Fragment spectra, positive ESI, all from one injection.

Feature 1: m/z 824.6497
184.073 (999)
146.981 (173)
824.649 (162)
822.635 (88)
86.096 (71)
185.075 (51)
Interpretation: [M+H]+ of PC O-40:4, C48H90NO7P. Confidence 0.92. Retention 21.7 min.
Peak assignments: 86.096 C5H12N+ | 184.073 C5H15NO4P+ | 824.649 C48H91NO7P+ precursor

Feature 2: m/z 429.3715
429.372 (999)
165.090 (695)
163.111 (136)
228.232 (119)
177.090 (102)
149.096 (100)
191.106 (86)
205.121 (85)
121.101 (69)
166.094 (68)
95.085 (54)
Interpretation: The ion is C29H49O2+. Confidence 0.98. Retention 18.5 min.
Ranked candidates for C29H48O2 [M+H]+: Cc1c(C)c2c(c(C)c1O)CCC(C)(C=CCC(C)CCCC(C)CCCC(C)C)O2: 0.26 | not listed: 0.74
Peak assignments: 95.085 C7H11+ | 149.096 C10H13O+ | 163.111 C11H15O+ | 165.090 C10H13O2+ | 177.090 C11H13O2+ | 191.106 C12H15O2+ | 205.121 C13H17O2+ | 429.372 C29H49O2+ precursor

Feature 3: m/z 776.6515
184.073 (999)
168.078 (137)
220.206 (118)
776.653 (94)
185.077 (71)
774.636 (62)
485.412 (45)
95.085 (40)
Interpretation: ether phosphatidylcholine; PC O-36:0; C44H90NO7P; [M+H]+. Retention 24.7 min.
Peak assignments: 168.078 C5H15NO3P+ | 184.073 C5H15NO4P+ | 220.206 C15H26N+ | 485.412 C29H58O3P+ | 776.653 C44H91NO7P+ precursor

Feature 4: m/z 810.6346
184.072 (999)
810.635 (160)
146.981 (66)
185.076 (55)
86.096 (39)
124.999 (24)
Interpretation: The ion is C47H89NO7P+. Likely class: Glycerophospholipids. Confidence 0.98. Retention 21.6 min.
Peak assignments: 184.072 C5H15NO4P+ | 810.635 C47H89NO7P+ precursor

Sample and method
Species: Dictyonella (sponge)
Preparation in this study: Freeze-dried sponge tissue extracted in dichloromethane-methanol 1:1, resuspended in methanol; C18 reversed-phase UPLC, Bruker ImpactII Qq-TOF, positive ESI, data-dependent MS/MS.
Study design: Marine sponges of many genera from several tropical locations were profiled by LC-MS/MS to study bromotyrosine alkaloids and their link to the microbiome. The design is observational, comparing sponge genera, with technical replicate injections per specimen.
Method: C18 reversed phase, positive ESI, Bruker ImpactII Qq-TOF
Extract: dichloromethane-methanol (1:1)
Setting: Solomon Islands
Material: frozen sponge tissue
Project: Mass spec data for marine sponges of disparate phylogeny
